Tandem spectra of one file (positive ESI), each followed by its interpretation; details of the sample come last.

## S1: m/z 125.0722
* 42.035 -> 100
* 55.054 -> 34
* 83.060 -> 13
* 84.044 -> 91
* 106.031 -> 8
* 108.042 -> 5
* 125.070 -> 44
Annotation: The ion is C6H9N2O+. Confidence 0.91. Observed at 1422 s.
Assigned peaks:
- 42.035 C2H4N+ (loss of C4H5NO)
- 55.054 C4H7+ (loss of C2H2N2O)
- 83.060 C4H7N2+ (loss of C2H2O)
- 84.044 C4H6NO+ (loss of C2H3N)
- 125.070 C6H9N2O+ precursor

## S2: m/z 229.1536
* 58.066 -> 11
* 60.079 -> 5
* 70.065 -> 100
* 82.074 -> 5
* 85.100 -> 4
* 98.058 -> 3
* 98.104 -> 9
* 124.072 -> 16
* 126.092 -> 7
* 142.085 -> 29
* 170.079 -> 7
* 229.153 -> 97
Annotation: The ion is C11H21N2O3+. Likely class: Carboxylic acids and derivatives. Confidence 0.99. Observed at 1446 s.
Assigned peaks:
- 58.066 C3H8N+ (loss of C8H13NO3)
- 70.065 C4H8N+ (loss of C7H13NO3)
- 85.100 C6H13+ (loss of C5H8N2O3)
- 142.085 C7H12NO2+ (loss of C4H9NO)
- 229.153 C11H21N2O3+ precursor
Possible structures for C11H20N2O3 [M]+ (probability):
- Tmap, CC(C(=O)N1CCCC1C(=O)[O-])[N+](C)(C)C (30%)
- none of these (70%)

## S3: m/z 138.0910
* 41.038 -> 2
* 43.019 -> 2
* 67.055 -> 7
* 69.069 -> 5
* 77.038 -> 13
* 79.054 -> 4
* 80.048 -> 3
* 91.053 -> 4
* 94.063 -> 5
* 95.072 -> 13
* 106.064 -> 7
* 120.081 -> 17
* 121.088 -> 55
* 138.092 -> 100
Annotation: C8H12NO+; most likely C8H11NO as [M+H]+. No structure assigned. Confidence 0.72. Observed at 1464 s.
Assigned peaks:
- 67.055 C5H7+ (loss of C3H5NO)
- 69.069 C5H9+ (loss of C3H3NO)
- 77.038 C6H5+ (loss of C2H7NO)
- 79.054 C6H7+ (loss of C2H5NO)
- 106.064 C7H8N+ (loss of CH4O)
- 120.081 C8H10N+ (loss of H2O)
- 121.088 C8H11N+•
- 138.092 C8H12NO+ precursor
Possible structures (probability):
- 2,4,6-Trimethylpyridine 1-oxide, Cc1cc(C)[n+]([O-])c(C)c1 as [M+H]+ (25%)
- 1-hydroxy-2,4,5-trimethylpyridin-1-ium, Cc1cc(C)[n+](O)cc1C as [M]+ (13%)
- 1-hydroxy-2,3,6-trimethylpyridin-1-ium, Cc1ccc(C)[n+](O)c1C as [M]+ (9%)
- 1-hydroxy-2,3,4-trimethylpyridin-1-ium, Cc1cc[n+](O)c(C)c1C as [M]+ (7%)
- 2,3,5-trimethyl-1-oxidopyridin-1-ium, Cc1cc(C)c(C)[n+]([O-])c1 as [M+H]+ (4%)
- none of these (42%)

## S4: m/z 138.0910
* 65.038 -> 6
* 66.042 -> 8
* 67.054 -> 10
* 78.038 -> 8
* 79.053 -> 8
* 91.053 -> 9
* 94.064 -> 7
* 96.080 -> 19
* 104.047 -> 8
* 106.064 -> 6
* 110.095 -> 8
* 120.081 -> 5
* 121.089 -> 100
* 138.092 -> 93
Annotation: The ion is C8H12NO+. Confidence 1.00. Observed at 1333 s.
Assigned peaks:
- 65.038 C5H5+ (loss of C3H7NO)
- 67.054 C5H7+ (loss of C3H5NO)
- 91.053 C7H7+ (loss of CH5NO)
- 94.064 C6H8N+ (loss of C2H4O)
- 96.080 C6H10N+ (loss of C2H2O)
- 106.064 C7H8N+ (loss of CH4O)
- 120.081 C8H10N+ (loss of H2O)
- 121.089 C8H11N+•
- 138.092 C8H12NO+ precursor
Possible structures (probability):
- 1-hydroxy-2,3,4-trimethylpyridin-1-ium, Cc1cc[n+](O)c(C)c1C as [M]+ (14%)
- 1-hydroxy-2,3,6-trimethylpyridin-1-ium, Cc1ccc(C)[n+](O)c1C as [M]+ (11%)
- 1-hydroxy-2,4,6-trimethylpyridin-1-ium, Cc1cc(C)[n+](O)c(C)c1 as [M]+ (10%)
- 1-hydroxy-3,4,5-trimethylpyridin-1-ium, Cc1c[n+](O)cc(C)c1C as [M]+ (9%)
- 2,4,5-trimethyl-1-oxidopyridin-1-ium, Cc1cc(C)[n+]([O-])cc1C as [M+H]+ (4%)
- none of these (52%)

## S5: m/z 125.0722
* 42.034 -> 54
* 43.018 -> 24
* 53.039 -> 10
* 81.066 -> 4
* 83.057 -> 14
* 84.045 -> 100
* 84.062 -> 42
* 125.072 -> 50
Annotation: The ion is C6H9N2O+. Confidence 0.91. Observed at 1383 s.
Assigned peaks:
- 42.034 C2H4N+ (loss of C4H5NO)
- 43.018 C2H3O+ (loss of C4H6N2)
- 53.039 C4H5+ (loss of C2H4N2O)
- 84.045 C4H6NO+ (loss of C2H3N)
- 125.072 C6H9N2O+ precursor

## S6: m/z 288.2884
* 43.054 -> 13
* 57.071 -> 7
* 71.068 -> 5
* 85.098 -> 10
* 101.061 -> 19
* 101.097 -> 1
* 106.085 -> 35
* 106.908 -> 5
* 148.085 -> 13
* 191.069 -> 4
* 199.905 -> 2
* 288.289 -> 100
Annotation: The ion is C17H38NO2+. Confidence 0.94. Observed at 1431 s.
Assigned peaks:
- 43.054 C3H7+
- 57.071 C4H9+
- 106.085 C4H12NO2+ (loss of C13H26)
- 288.289 C17H38NO2+ precursor
Possible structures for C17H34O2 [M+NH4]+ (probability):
- Methyl hexadecanoate, CCCCCCCCCCCCCCCC(=O)OC (30%)
- FA 17:0, CCCCCCCCCCCCCCCCC(=O)O (11%)
- none of these (59%)

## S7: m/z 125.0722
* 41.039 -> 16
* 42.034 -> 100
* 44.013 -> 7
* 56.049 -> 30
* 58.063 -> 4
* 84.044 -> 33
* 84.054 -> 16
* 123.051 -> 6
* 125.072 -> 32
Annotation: The ion is C6H9N2O+. Confidence 0.91. Observed at 1353 s.
Assigned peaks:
- 41.039 C3H5+ (loss of C3H4N2O)
- 42.034 C2H4N+ (loss of C4H5NO)
- 44.013 CH2NO+ (loss of C5H7N)
- 56.049 C3H6N+ (loss of C3H3NO)
- 84.044 C4H6NO+ (loss of C2H3N)
- 125.072 C6H9N2O+ precursor

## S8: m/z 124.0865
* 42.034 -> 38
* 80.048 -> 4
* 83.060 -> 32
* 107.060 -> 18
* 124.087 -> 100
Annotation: The ion is C6H10N3+. Confidence 1.00. Observed at 1452 s.
Assigned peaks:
- 42.034 C2H4N+ (loss of C4H6N2)
- 80.048 C5H6N+ (loss of CH4N2)
- 83.060 C4H7N2+ (loss of C2H3N)
- 107.060 C6H7N2+ (loss of NH3)
- 124.087 C6H10N3+ precursor

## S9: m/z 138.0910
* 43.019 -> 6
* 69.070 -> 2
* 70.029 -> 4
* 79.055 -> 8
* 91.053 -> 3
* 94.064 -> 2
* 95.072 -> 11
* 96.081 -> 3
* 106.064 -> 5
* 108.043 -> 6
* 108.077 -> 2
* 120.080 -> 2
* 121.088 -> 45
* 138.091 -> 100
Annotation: C8H12NO+; most likely C8H11NO as [M+H]+. No structure assigned. Confidence 0.71. Observed at 1336 s.
Assigned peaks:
- 43.019 C2H3O+ (loss of C6H9N)
- 69.070 C5H9+ (loss of C3H3NO)
- 70.029 C3H4NO+ (loss of C5H8)
- 79.055 C6H7+ (loss of C2H5NO)
- 91.053 C7H7+ (loss of CH5NO)
- 96.081 C6H10N+ (loss of C2H2O)
- 106.064 C7H8N+ (loss of CH4O)
- 108.043 C6H6NO+ (loss of C2H6)
- 120.080 C8H10N+ (loss of H2O)
- 121.088 C8H11N+•
- 138.091 C8H12NO+ precursor
Possible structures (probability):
- 2,4,6-Trimethylpyridine 1-oxide, Cc1cc(C)[n+]([O-])c(C)c1 as [M+H]+ (25%)
- 1-hydroxy-2,4,5-trimethylpyridin-1-ium, Cc1cc(C)[n+](O)cc1C as [M]+ (13%)
- 1-hydroxy-2,3,6-trimethylpyridin-1-ium, Cc1ccc(C)[n+](O)c1C as [M]+ (9%)
- 1-hydroxy-2,3,4-trimethylpyridin-1-ium, Cc1cc[n+](O)c(C)c1C as [M]+ (7%)
- 2,3,5-trimethyl-1-oxidopyridin-1-ium, Cc1cc(C)c(C)[n+]([O-])c1 as [M+H]+ (4%)
- none of these (42%)

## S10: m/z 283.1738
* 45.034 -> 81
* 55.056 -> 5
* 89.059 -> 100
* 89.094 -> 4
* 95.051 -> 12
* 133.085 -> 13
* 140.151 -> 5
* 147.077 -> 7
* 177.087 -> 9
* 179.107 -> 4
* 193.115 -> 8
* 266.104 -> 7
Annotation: [M+H]+ of C12H26O7: Hexaethylene glycol, OCCOCCOCCOCCOCCOCCO. Likely class: Organooxygen compounds. Confidence 0.94. Observed at 1445 s.
Assigned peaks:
- 45.034 C2H5O+
- 89.059 C4H9O2+ from *CCOCCO
- 133.085 C6H13O3+ from *CCOCCOCCO
- 179.107 C11H15O2+ (loss of CH12O5)
Possible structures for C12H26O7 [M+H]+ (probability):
- Hexaethylene glycol, OCCOCCOCCOCCOCCOCCO (94%)
- none of these (6%)

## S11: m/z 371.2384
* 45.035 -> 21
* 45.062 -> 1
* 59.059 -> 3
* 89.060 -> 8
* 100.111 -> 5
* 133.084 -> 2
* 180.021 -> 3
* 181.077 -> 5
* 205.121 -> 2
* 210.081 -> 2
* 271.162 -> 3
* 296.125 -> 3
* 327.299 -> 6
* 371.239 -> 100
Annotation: No annotation. Observed at 1339 s.

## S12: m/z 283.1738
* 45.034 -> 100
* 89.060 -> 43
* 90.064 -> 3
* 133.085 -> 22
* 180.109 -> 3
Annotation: [M+H]+ of C12H26O7: Hexaethylene glycol, OCCOCCOCCOCCOCCOCCO. Likely class: Organooxygen compounds. Confidence 0.95. Observed at 1413 s.
Assigned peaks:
- 45.034 C2H5O+
- 89.060 C4H9O2+ from *CCOCCO
- 133.085 C6H13O3+ from *CCOCCOCCO
Possible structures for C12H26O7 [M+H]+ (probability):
- Hexaethylene glycol, OCCOCCOCCOCCOCCOCCO (95%)
- none of these (5%)

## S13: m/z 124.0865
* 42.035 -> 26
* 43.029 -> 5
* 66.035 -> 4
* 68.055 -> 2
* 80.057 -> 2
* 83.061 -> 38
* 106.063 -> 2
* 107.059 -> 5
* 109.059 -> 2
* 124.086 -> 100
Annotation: The ion is C6H10N3+. Confidence 1.00. Observed at 1386 s.
Assigned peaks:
- 42.035 C2H4N+ (loss of C4H6N2)
- 83.061 C4H7N2+ (loss of C2H3N)
- 107.059 C6H7N2+ (loss of NH3)
- 124.086 C6H10N3+ precursor

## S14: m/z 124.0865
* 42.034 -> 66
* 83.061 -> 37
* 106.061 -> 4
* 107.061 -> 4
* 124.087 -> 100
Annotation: The ion is C6H10N3+. Confidence 1.00. Observed at 1353 s.
Assigned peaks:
- 42.034 C2H4N+ (loss of C4H6N2)
- 83.061 C4H7N2+ (loss of C2H3N)
- 124.087 C6H10N3+ precursor

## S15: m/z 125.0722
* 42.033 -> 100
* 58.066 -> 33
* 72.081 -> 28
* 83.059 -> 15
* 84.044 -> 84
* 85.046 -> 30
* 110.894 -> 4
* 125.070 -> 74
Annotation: The ion is C6H9N2O+. Confidence 0.91. Observed at 1342 s.
Assigned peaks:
- 42.033 C2H4N+ (loss of C4H5NO)
- 58.066 C3H8N+ (loss of C3HNO)
- 84.044 C4H6NO+ (loss of C2H3N)
- 125.070 C6H9N2O+ precursor

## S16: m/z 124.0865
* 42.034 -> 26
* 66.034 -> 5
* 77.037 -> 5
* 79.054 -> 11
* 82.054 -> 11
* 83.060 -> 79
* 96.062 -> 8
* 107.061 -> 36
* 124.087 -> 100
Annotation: The ion is C6H10N3+. Confidence 1.00. Observed at 1384 s.
Assigned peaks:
- 42.034 C2H4N+ (loss of C4H6N2)
- 66.034 C4H4N+ (loss of C2H6N2)
- 83.060 C4H7N2+ (loss of C2H3N)
- 107.061 C6H7N2+ (loss of NH3)
- 124.087 C6H10N3+ precursor

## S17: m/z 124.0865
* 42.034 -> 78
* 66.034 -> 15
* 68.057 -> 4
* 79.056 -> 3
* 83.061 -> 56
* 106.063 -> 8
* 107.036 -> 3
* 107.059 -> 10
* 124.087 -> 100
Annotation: The ion is C6H10N3+. Confidence 1.00. Observed at 1419 s.
Assigned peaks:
- 42.034 C2H4N+ (loss of C4H6N2)
- 66.034 C4H4N+ (loss of C2H6N2)
- 83.061 C4H7N2+ (loss of C2H3N)
- 107.059 C6H7N2+ (loss of NH3)
- 124.087 C6H10N3+ precursor

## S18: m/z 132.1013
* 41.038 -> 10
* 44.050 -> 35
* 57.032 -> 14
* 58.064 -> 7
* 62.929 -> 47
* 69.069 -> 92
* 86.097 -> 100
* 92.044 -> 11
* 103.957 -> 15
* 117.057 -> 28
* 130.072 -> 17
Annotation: C6H14NO2+; most likely C6H13NO2 as [M+H]+. No structure assigned. Likely class: Carboxylic acids and derivatives. Confidence 0.98. Observed at 1357 s.
Assigned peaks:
- 41.038 C3H5+ (loss of C3H9NO2)
- 44.050 C2H6N+ (loss of C4H8O2)
- 69.069 C5H9+ (loss of CH5NO2)
- 86.097 C5H12N+ (loss of CH2O2)
Possible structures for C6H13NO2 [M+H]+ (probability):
- Isoleucine, CCC(C)C(N)C(=O)O (38%)
- Leucine, CC(C)CC(N)C(=O)O (10%)
- Norleucine, CCCCC(N)C(=O)O (3%)
- none of these (49%)

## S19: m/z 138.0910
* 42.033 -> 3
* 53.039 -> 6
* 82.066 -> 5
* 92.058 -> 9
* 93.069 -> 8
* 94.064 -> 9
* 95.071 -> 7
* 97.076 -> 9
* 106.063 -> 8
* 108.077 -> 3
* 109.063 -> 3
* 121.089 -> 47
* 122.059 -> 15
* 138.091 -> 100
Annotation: The ion is C8H12NO+. Confidence 0.99. Observed at 1434 s.
Assigned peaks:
- 42.033 C2H4N+ (loss of C6H8O)
- 53.039 C4H5+ (loss of C4H7NO)
- 82.066 C5H8N+ (loss of C3H4O)
- 93.069 C7H9+ (loss of CH3NO)
- 94.064 C6H8N+ (loss of C2H4O)
- 121.089 C8H11N+•
- 122.059 C7H8NO+ (loss of CH4)
- 138.091 C8H12NO+ precursor
Possible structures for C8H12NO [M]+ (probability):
- 1-hydroxy-3,4,5-trimethylpyridin-1-ium, Cc1c[n+](O)cc(C)c1C (8%)
- 1-hydroxy-2,4,5-trimethylpyridin-1-ium, Cc1cc(C)[n+](O)cc1C (8%)
- 1-hydroxy-2,4,6-trimethylpyridin-1-ium, Cc1cc(C)[n+](O)c(C)c1 (4%)
- none of these (80%)

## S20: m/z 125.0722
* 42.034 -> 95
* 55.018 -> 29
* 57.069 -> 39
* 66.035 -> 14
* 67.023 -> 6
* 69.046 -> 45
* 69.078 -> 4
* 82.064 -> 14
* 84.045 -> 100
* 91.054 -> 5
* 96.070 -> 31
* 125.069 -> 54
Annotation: The ion is C6H9N2O+. Confidence 0.91. Observed at 1418 s.
Assigned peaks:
- 42.034 C2H4N+ (loss of C4H5NO)
- 55.018 C3H3O+ (loss of C3H6N2)
- 57.069 C4H9+ (loss of C2N2O)
- 66.035 C4H4N+ (loss of C2H5NO)
- 82.064 C5H8N+ (loss of HNCO)
- 84.045 C4H6NO+ (loss of C2H3N)
- 125.069 C6H9N2O+ precursor

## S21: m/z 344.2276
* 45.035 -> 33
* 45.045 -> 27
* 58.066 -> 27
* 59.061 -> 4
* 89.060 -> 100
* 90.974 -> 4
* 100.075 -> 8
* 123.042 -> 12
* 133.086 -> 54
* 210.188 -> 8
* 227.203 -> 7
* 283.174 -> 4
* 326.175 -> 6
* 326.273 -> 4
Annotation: Unassigned. Observed at 1327 s.

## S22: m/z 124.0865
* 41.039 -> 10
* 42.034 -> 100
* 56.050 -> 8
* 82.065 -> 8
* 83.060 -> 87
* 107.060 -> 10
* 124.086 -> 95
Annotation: The ion is C6H10N3+. Confidence 0.98. Observed at 1451 s.
Assigned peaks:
- 41.039 C3H5+ (loss of C3H5N3)
- 42.034 C2H4N+ (loss of C4H6N2)
- 56.050 C3H6N+ (loss of C3H4N2)
- 82.065 C5H8N+ (loss of CH2N2)
- 83.060 C4H7N2+ (loss of C2H3N)
- 107.060 C6H7N2+ (loss of NH3)
- 124.086 C6H10N3+ precursor

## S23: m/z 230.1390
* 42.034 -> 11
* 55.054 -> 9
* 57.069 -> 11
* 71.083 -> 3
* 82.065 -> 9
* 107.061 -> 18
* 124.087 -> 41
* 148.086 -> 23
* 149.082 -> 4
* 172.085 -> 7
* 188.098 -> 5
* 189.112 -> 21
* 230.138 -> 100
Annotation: The ion is C12H16N5+. Likely class: Diazines. Confidence 0.94. Observed at 1328 s.
Assigned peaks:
- 42.034 C2H4N+ (loss of C10H12N4)
- 55.054 C4H7+ (loss of C8H9N5)
- 57.069 C4H9+ (loss of C8H7N5)
- 82.065 C5H8N+ (loss of C7H8N4)
- 124.087 C6H10N3+ (loss of C6H6N2)
- 148.086 C8H10N3+ (loss of C4H6N2)
- 149.082 C7H9N4+ (loss of C5H7N)
- 189.112 C10H13N4+ (loss of C2H3N)
- 230.138 C12H16N5+ precursor

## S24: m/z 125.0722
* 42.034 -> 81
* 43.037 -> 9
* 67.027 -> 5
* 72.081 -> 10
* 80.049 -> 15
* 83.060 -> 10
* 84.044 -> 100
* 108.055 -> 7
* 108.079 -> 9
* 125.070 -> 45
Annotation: The ion is C6H9N2O+. Confidence 0.91. Observed at 1457 s.
Assigned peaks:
- 42.034 C2H4N+ (loss of C4H5NO)
- 80.049 C5H6N+ (loss of CH3NO)
- 83.060 C4H7N2+ (loss of C2H2O)
- 84.044 C4H6NO+ (loss of C2H3N)
- 125.070 C6H9N2O+ precursor

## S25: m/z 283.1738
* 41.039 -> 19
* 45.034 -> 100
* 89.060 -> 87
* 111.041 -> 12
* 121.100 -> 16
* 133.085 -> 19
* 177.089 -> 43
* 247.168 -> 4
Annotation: [M+H]+ of C12H26O7: Hexaethylene glycol, OCCOCCOCCOCCOCCOCCO. Likely class: Organooxygen compounds. Confidence 0.94. Observed at 1412 s.
Assigned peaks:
- 41.039 C3H5+
- 45.034 C2H5O+
- 89.060 C4H9O2+ from *CCOCCO
- 133.085 C6H13O3+ from *CCOCCOCCO
Possible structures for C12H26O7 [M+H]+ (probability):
- Hexaethylene glycol, OCCOCCOCCOCCOCCOCCO (94%)
- none of these (6%)

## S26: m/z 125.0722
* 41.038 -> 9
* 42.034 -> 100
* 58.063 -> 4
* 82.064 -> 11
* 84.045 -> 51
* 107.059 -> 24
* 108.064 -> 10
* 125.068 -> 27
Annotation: The ion is C6H9N2O+. Confidence 0.92. Observed at 1325 s.
Assigned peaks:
- 41.038 C3H5+ (loss of C3H4N2O)
- 42.034 C2H4N+ (loss of C4H5NO)
- 82.064 C5H8N+ (loss of HNCO)
- 84.045 C4H6NO+ (loss of C2H3N)
- 107.059 C6H7N2+ (loss of H2O)

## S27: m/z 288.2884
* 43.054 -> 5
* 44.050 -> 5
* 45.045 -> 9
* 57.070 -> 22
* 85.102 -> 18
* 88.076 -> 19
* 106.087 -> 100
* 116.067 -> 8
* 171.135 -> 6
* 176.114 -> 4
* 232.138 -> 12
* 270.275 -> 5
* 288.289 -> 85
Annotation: The ion is C17H38NO2+. Confidence 1.00. Observed at 1390 s.
Assigned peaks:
- 43.054 C3H7+
- 57.070 C4H9+
- 85.102 C6H13+
- 288.289 C17H38NO2+ precursor

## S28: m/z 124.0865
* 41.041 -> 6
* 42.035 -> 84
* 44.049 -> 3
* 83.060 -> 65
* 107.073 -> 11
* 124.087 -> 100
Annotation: The ion is C6H10N3+. Confidence 0.98. Observed at 1352 s.
Assigned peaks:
- 42.035 C2H4N+ (loss of C4H6N2)
- 44.049 C2H6N+ (loss of C4H4N2)
- 83.060 C4H7N2+ (loss of C2H3N)
- 124.087 C6H10N3+ precursor

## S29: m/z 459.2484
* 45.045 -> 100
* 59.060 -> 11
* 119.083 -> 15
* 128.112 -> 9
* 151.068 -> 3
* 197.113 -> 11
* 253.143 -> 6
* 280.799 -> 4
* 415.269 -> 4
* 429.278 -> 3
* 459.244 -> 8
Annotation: Unassigned. Observed at 1341 s.

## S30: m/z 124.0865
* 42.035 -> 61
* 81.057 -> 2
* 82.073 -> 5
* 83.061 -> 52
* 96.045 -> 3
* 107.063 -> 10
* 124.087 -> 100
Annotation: The ion is C6H10N3+. Confidence 1.00. Observed at 1417 s.
Assigned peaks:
- 42.035 C2H4N+ (loss of C4H6N2)
- 83.061 C4H7N2+ (loss of C2H3N)
- 124.087 C6H10N3+ precursor

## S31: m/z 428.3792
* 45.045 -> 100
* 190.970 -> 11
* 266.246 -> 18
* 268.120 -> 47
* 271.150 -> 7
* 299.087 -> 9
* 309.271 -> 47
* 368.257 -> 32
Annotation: Unknown. Observed at 1467 s.

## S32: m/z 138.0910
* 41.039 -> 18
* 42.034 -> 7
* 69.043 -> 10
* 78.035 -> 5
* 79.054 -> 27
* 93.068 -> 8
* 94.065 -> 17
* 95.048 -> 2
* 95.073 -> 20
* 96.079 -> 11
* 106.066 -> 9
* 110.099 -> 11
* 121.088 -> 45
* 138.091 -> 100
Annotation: The ion is C8H12NO+. Likely class: Pyridines and derivatives. Confidence 1.00. Observed at 1402 s.
Assigned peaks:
- 41.039 C3H5+ (loss of C5H7NO)
- 42.034 C2H4N+ (loss of C6H8O)
- 79.054 C6H7+ (loss of C2H5NO)
- 94.065 C6H8N+ (loss of C2H4O)
- 106.066 C7H8N+ (loss of CH4O)
- 121.088 C8H11N+•
- 138.091 C8H12NO+ precursor
Possible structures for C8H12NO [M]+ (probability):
- 1-hydroxy-2,4,6-trimethylpyridin-1-ium, Cc1cc(C)[n+](O)c(C)c1 (15%)
- 1-hydroxy-2,3,4-trimethylpyridin-1-ium, Cc1cc[n+](O)c(C)c1C (10%)
- 1-hydroxy-2,4,5-trimethylpyridin-1-ium, Cc1cc(C)[n+](O)cc1C (10%)
- 1-hydroxy-2,3,6-trimethylpyridin-1-ium, Cc1ccc(C)[n+](O)c1C (8%)
- none of these (57%)

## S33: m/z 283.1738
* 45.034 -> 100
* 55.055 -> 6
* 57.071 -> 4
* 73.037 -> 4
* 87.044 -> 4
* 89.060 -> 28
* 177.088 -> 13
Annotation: [M+H]+ of C12H26O7: Hexaethylene glycol, OCCOCCOCCOCCOCCOCCO. Likely class: Organooxygen compounds. Confidence 0.94. Observed at 1339 s.
Assigned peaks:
- 45.034 C2H5O+
- 89.060 C4H9O2+ from *CCOCCO
Possible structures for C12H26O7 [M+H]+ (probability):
- Hexaethylene glycol, OCCOCCOCCOCCOCCOCCO (94%)
- none of these (6%)

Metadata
Species: Homo sapiens
MS platform: 6545 Q-TOF LC/MS
Project: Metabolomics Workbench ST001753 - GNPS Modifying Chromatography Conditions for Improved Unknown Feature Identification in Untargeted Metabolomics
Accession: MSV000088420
